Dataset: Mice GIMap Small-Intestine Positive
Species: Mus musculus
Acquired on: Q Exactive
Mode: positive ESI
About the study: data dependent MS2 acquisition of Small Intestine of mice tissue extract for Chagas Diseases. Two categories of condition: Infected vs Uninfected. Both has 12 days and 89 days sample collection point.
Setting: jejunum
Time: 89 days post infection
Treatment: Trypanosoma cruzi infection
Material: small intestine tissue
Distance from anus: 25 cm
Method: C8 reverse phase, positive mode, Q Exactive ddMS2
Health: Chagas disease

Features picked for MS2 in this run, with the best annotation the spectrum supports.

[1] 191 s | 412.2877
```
55.055;4 "C4H7+"
56.050;49 "C3H6N+"
61.011;22 "C2H5S+"
67.054;13 "C5H7+"
69.070;4 "C5H9+"
74.060;2 "C3H8NO+"
79.054;4 "C6H7+"
81.070;14 "C6H9+"
87.026;3 "C4H7S+"
91.054;3 "C7H7+"
93.070;5 "C7H9+"
95.086;10 "C7H11+"
102.055;8 "C4H8NO2+"
104.053;72 "C4H10NS+"
109.101;4 "C8H13+"
121.101;2 "C9H13+"
133.032;44 "C5H9O2S+"
133.101;2 "C10H13+"
150.058;100 "C5H12NO2S+"
245.226;2 "C18H29+"
263.237;2 "C18H31O+"
318.279;5 "C21H36NO+"
364.285;16 "C22H38NO3+"
366.283;3 "C22H40NOS+"
412.287;8 "C23H42NO3S+ (precursor)"
```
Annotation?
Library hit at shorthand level: FA 18:2 amide of methionine | C23H41NO3S | [M+H]+. Double-bond position and branching are not determined. (N-acyl amide)

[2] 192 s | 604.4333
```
60.081;20 "C3H10N+"
67.054;3
71.073;8
81.070;2
86.096;61 "C5H12N+"
95.085;2
98.984;5 "H4O4P+"
104.107;100 "C5H14NO+"
125.000;35 "C2H6O4P+"
184.073;98 "C5H15NO4P+"
586.423;4 "C32H61NO6P+"
604.434;16 "C32H63NO7P+ (precursor)"
```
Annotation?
Level 3: LPC 24:2 | C32H62NO7P | [M+H]+.

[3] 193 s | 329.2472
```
67.054;22 "C5H7+"
79.054;18 "C6H7+"
81.070;26 "C6H9+"
91.054;25 "C7H7+"
93.070;28 "C7H9+"
95.086;19 "C7H11+"
105.070;19 "C8H9+"
107.086;17 "C8H11+"
109.101;11 "C8H13+"
117.070;14 "C9H9+"
119.086;21 "C9H11+"
121.101;18 "C9H13+"
131.086;22 "C10H11+"
133.101;20 "C10H13+"
135.117;11 "C10H15+"
143.086;7 "C11H11+"
145.101;17 "C11H13+"
147.117;12 "C11H15+"
149.133;7 "C11H17+"
159.117;11 "C12H15+"
161.132;12 "C12H17+"
173.133;11 "C13H17+"
175.148;10 "C13H19+"
187.148;8 "C14H19+"
201.164;7 "C15H21+"
215.180;7 "C16H23+"
311.237;8 "C22H31O+"
329.248;100 "C22H33O2+ (precursor)"
```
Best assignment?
The ion is C22H33O2+. Class: Fatty Acyls.

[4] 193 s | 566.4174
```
57.070;2
60.081;18 "C3H10N+"
71.073;6
86.096;51 "C5H12N+"
98.984;4
104.107;100 "C5H14NO+"
105.110;3
125.000;27 "C2H6O4P+"
184.073;93 "C5H15NO4P+"
548.408;6 "C29H59NO6P+"
566.418;25 "C29H61NO7P+ (precursor)"
```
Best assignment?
Fragments are those of a lysophosphatidylcholine. Mass fits LPC 21:0, C29H60NO7P, as [M+H]+.

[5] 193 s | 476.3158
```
55.055;3 "C4H7+"
67.054;8 "C5H7+"
79.054;9 "C6H7+"
81.070;7 "C6H9+"
91.054;12 "C7H7+"
93.070;9 "C7H9+"
95.086;5 "C7H11+"
103.054;6 "C8H7+"
105.070;9 "C8H9+"
107.086;4 "C8H11+"
117.070;6 "C9H9+"
119.086;7 "C9H11+"
120.081;100 "C8H10N+"
121.101;4 "C9H13+"
129.070;5 "C10H9+"
131.049;3 "C9H7O+"
131.086;9 "C10H11+"
133.101;5 "C10H13+"
143.086;5 "C11H11+"
145.101;6 "C11H13+"
157.101;4 "C12H13+"
159.117;4 "C12H15+"
166.086;36 "C9H12NO2+"
171.117;4 "C13H15+"
185.133;3 "C14H17+"
293.226;3
311.237;7
476.317;8 "C31H42NO3+ (precursor)"
```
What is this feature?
[M+H]+ of FA 22:6 amide of phenylalanine, C31H41NO3; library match, given at the level the spectrum supports. The chain is known only by its carbons and double bonds. (N-acyl amide)

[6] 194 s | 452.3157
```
67.054;8 "C5H7+"
79.054;6 "C6H7+"
81.070;6 "C6H9+"
91.054;13 "C7H7+"
93.070;8 "C7H9+"
95.086;6 "C7H11+"
103.054;5 "C8H7+"
105.070;10 "C8H9+"
107.086;3
117.070;3
119.086;9 "C9H11+"
120.081;100 "C8H10N+"
121.101;4 "C9H13+"
129.070;2
131.049;3
131.086;5 "C10H11+"
133.101;7 "C10H13+"
143.086;2
145.101;3
147.117;3
166.086;40 "C9H12NO2+"
171.117;4
185.133;3
189.164;3
203.180;7 "C15H23+"
269.226;6 "C20H29+"
287.237;10 "C20H31O+"
452.316;6 "C29H42NO3+ (precursor)"
```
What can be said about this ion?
C29H42NO3+; most likely C29H41NO3 as [M+H]+. No structure assigned. Class: Carboxylic acids and derivatives.

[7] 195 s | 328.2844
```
57.070;15 "C4H9+"
62.060;34 "C2H8NO+"
67.054;3
69.070;2
71.086;8 "C5H11+"
81.070;4 "C6H9+"
83.086;3
85.101;4 "C6H13+"
90.055;100 "C3H8NO2+"
95.086;7 "C7H11+"
109.101;3
311.294;3
```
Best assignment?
C19H38NO3+; most likely C19H37NO3 as [M+H]+. No structure assigned. Class: Carboxylic acids and derivatives.
Possible structures for C19H37NO3 [M+H]+ (probability): 27% Ala-C16:0, CCCCCCCCCCCCCCCC(=O)NC(C)C(=O)O | 5% C16:0-NAGME, CCCCCCCCCCCCCCCC(=O)NCC(=O)OC | 68% other

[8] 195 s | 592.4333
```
60.081;19 "C3H10N+"
71.073;7
86.096;54 "C5H12N+"
98.984;4 "H4O4P+"
104.107;100 "C5H14NO+"
125.000;31 "C2H6O4P+"
184.073;94 "C5H15NO4P+"
574.423;5 "C31H61NO6P+"
592.434;21 "C31H63NO7P+ (precursor)"
```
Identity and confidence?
LPC 23:1, C31H62NO7P, [M+H]+; lysophosphatidylcholine by its class-specific fragments.

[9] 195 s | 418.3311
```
67.054;12 "C5H7+"
69.070;5 "C5H9+"
79.054;8 "C6H7+"
81.070;11 "C6H9+"
86.096;100 "C5H12N+"
91.054;16 "C7H7+"
93.070;11 "C7H9+"
95.086;8 "C7H11+"
105.070;13 "C8H9+"
107.086;6 "C8H11+"
117.070;5 "C9H9+"
119.086;13 "C9H11+"
121.101;7 "C9H13+"
129.070;4
131.086;7 "C10H11+"
132.102;53 "C6H14NO2+"
133.101;10 "C10H13+"
143.086;4 "C11H11+"
145.101;5 "C11H13+"
147.117;4 "C11H15+"
171.117;5 "C13H15+"
185.133;4 "C14H17+"
189.164;4
203.180;11 "C15H23+"
245.226;4
269.226;10 "C20H29+"
287.237;18 "C20H31O+"
418.332;14 "C26H44NO3+ (precursor)"
```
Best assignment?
C26H44NO3+; most likely C26H43NO3 as [M+H]+. No structure assigned. Class: Carboxylic acids and derivatives.

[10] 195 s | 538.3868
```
57.070;2
60.081;14 "C3H10N+"
71.073;5
86.096;40 "C5H12N+"
98.984;3
104.107;100 "C5H14NO+"
125.000;21 "C2H6O4P+"
148.004;10
184.073;50 "C5H15NO4P+"
395.255;2
397.367;2
413.266;2
502.259;2
520.377;2
```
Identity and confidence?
Fragments are those of a lysophosphatidylcholine. Mass fits LPC 19:0, C27H56NO7P, as [M+H]+.

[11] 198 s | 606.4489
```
60.081;19 "C3H10N+"
71.073;7
86.096;58 "C5H12N+"
98.984;5 "H4O4P+"
104.107;98 "C5H14NO+"
125.000;34 "C2H6O4P+"
184.073;100 "C5H15NO4P+"
588.438;4
606.449;19 "C32H65NO7P+ (precursor)"
```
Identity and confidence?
[M+H]+ of LPC 24:1, C32H64NO7P (rule-based lipid annotation).

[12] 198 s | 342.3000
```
55.055;3
57.070;17 "C4H9+"
67.054;5 "C5H7+"
69.070;3
71.086;9 "C5H11+"
72.081;3
81.070;5 "C6H9+"
83.086;3
85.101;5 "C6H13+"
90.055;21 "C3H8NO2+"
95.086;7 "C7H11+"
104.071;100 "C4H10NO2+"
109.101;2
```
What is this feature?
C20H40NO3+; most likely C20H39NO3 as [M+H]+. No structure assigned. Class: Carboxylic acids and derivatives.

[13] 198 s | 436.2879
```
55.055;9 "C4H7+"
56.050;51 "C3H6N+"
57.070;9 "C4H9+"
61.011;24 "C2H5S+"
67.054;28 "C5H7+"
79.054;23 "C6H7+"
81.070;27 "C6H9+"
91.054;38 "C7H7+"
93.070;22 "C7H9+"
95.086;22 "C7H11+"
104.053;66 "C4H10NS+"
105.070;30 "C8H9+"
107.085;12 "C8H11+"
113.000;68
117.070;11 "C9H9+"
119.086;29 "C9H11+"
121.101;14 "C9H13+"
131.086;15 "C10H11+"
133.032;66 "C5H9O2S+"
133.101;22 "C10H13+"
150.058;100 "C5H12NO2S+"
169.026;46
170.029;13
203.179;22 "C15H23+"
269.227;19 "C20H29+"
287.237;29 "C20H31O+"
388.284;9 "C24H38NO3+"
436.283;24 "C25H42NO3S+ (precursor)"
```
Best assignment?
C25H42NO3S+; most likely C25H41NO3S as [M+H]+. No structure assigned. Class: Carboxylic acids and derivatives.

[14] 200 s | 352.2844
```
55.055;4 "C4H7+"
60.045;3
62.060;3 "C2H8NO+"
67.054;15 "C5H7+"
69.070;5 "C5H9+"
79.054;4 "C6H7+"
81.070;17 "C6H9+"
83.086;3 "C6H11+"
86.096;4 "C5H12N+"
90.055;100 "C3H8NO2+"
91.054;3 "C7H7+"
93.070;5 "C7H9+"
95.086;15 "C7H11+"
107.086;3 "C8H11+"
109.101;6 "C8H13+"
121.028;7 "C7H5O2+"
121.101;3 "C9H13+"
123.117;4 "C9H15+"
151.039;2
167.034;3
179.034;2
197.045;3
245.227;5 "C18H29+"
263.237;4 "C18H31O+"
274.092;12
292.264;3 "C19H34NO+"
334.113;3
352.284;6 "C21H38NO3+ (precursor)"
```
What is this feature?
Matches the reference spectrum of FA 18:2 amide of alanine: C21H37NO3, ion [M+H]+. Compound class: N-acyl amide.

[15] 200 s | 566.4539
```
60.081;13 "C3H10N+"
71.073;5
86.096;30 "C5H12N+"
98.984;3
104.107;100 "C5H14NO+"
125.000;18 "C2H6O4P+"
184.073;19 "C5H15NO4P+"
566.455;21 "C30H65NO6P+ (precursor)"
```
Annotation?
The ion is C30H65NO6P+. Class: Glycerophospholipids.

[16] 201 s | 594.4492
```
57.070;2
60.081;18 "C3H10N+"
71.073;7
86.096;52 "C5H12N+"
98.984;4
104.107;100 "C5H14NO+"
125.000;31 "C2H6O4P+"
184.073;98 "C5H15NO4P+"
576.438;6 "C31H63NO6P+"
594.450;24 "C31H65NO7P+ (precursor)"
```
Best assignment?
Level 3: LPC 23:0 | C31H64NO7P | [M+H]+. The spectrum gives chain length, not branching or attachment site.

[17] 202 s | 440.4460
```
55.055;2 "C4H7+"
56.050;2
57.070;23 "C4H9+"
58.065;3 "C3H8N+"
62.060;4 "C2H8NO+"
67.054;3 "C5H7+"
69.070;3 "C5H9+"
71.086;14 "C5H11+"
72.081;3 "C4H10N+"
73.028;2
81.070;4 "C6H9+"
83.085;1
84.044;2
85.101;6 "C6H13+"
95.086;4 "C7H11+"
97.101;2
104.053;2
109.101;1
113.000;4
132.102;1
144.065;1
150.058;2
226.253;54 "C15H32N+"
241.216;48 "C15H29O2+"
244.264;16 "C15H34NO+"
440.446;100 "C28H58NO2+ (precursor)"
```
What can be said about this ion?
C28H58NO2+; most likely C28H57NO2 as [M+H]+. No structure assigned. Class: Fatty Acyls.

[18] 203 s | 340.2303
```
55.054;9 "C4H7+"
57.070;8 "C4H9+"
69.070;11 "C5H9+"
71.086;3
81.070;2
83.086;6 "C6H11+"
97.101;4
126.001;7 "C5H4NOS+"
127.008;4
128.017;6 "C5H6NOS+"
140.017;33 "C6H6NOS+"
154.032;7 "C7H8NOS+"
168.048;13 "C8H10NOS+"
182.064;13 "C9H12NOS+"
196.079;10 "C10H14NOS+"
210.095;8 "C11H16NOS+"
224.111;6 "C12H18NOS+"
238.126;5 "C13H20NOS+"
252.142;5 "C14H22NOS+"
266.158;4 "C15H24NOS+"
280.173;2
304.209;13 "C19H30NS+"
322.220;100 "C19H32NOS+"
340.231;69 "C19H34NO2S+ (precursor)"
```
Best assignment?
C19H34NO2S+; most likely C19H33NO2S as [M+H]+. No structure assigned. Class: Azoles.

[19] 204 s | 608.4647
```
60.081;17 "C3H10N+"
71.073;7
86.096;52 "C5H12N+"
98.984;4 "H4O4P+"
104.107;82 "C5H14NO+"
125.000;31 "C2H6O4P+"
184.073;100 "C5H15NO4P+"
590.453;4 "C32H65NO6P+"
608.465;18 "C32H67NO7P+ (precursor)"
```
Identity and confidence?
lysophosphatidylcholine; LPC 24:0; C32H66NO7P; [M+H]+.

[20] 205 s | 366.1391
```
55.055;6 "C4H7+"
60.045;32 "C2H6NO+"
61.029;20 "C2H5O2+"
69.034;6 "C4H5O+"
72.081;16 "C4H10N+"
73.028;8 "C3H5O2+"
80.050;7 "C5H6N+"
81.034;6 "C5H5O+"
81.070;4 "C6H9+"
84.044;30 "C4H6NO+"
85.028;13 "C4H5O2+"
91.039;8 "C3H7O3+"
96.044;32 "C5H6NO+"
97.028;20 "C5H5O2+"
98.060;30 "C5H8NO+"
104.071;22 "C4H10NO2+"
108.045;7 "C6H6NO+"
109.028;8 "C6H5O2+"
126.055;66 "C6H8NO2+"
127.039;10 "C6H7O3+"
138.055;93 "C7H8NO2+"
144.066;84 "C6H10NO3+"
168.066;20 "C8H10NO3+"
186.076;100 "C8H12NO4+"
204.087;81 "C8H14NO5+"
330.225;4
348.235;14
366.139;23 "C14H24NO10+ (precursor)"
```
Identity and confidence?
The ion is C14H24NO10+. Class: Organooxygen compounds.

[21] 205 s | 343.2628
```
67.054;23 "C5H7+"
79.054;19 "C6H7+"
81.070;27 "C6H9+"
91.054;27 "C7H7+"
93.070;30 "C7H9+"
95.086;20 "C7H11+"
105.070;23 "C8H9+"
107.086;20 "C8H11+"
109.101;12 "C8H13+"
117.070;17 "C9H9+"
119.086;23 "C9H11+"
121.101;19 "C9H13+"
131.086;27 "C10H11+"
133.101;21 "C10H13+"
135.117;10 "C10H15+"
145.101;21 "C11H13+"
147.117;16 "C11H15+"
159.117;14 "C12H15+"
161.132;13 "C12H17+"
171.117;8 "C13H15+"
173.132;13 "C13H17+"
175.148;10 "C13H19+"
187.148;9 "C14H19+"
201.164;9 "C15H21+"
269.226;9 "C20H29+"
293.226;12 "C22H29+"
311.237;20 "C22H31O+"
343.263;100 "C23H35O2+ (precursor)"
```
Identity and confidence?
The ion is C23H35O2+. Class: Fatty Acyls.

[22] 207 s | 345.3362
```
55.055;2
56.050;3
57.034;100 "C3H5O+"
57.070;65 "C4H9+"
69.070;3
71.086;43 "C5H11+"
75.044;80 "C3H7O2+"
83.086;3 "C6H11+"
85.101;25 "C6H13+"
93.055;56 "C3H9O3+"
97.101;3 "C7H13+"
98.060;2
```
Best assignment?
Lipid MG O-18:0 (C21H44O3, [M+H]+), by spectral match. The spectrum gives chain length, not branching or attachment site. Class: ether monoacylglycerol.
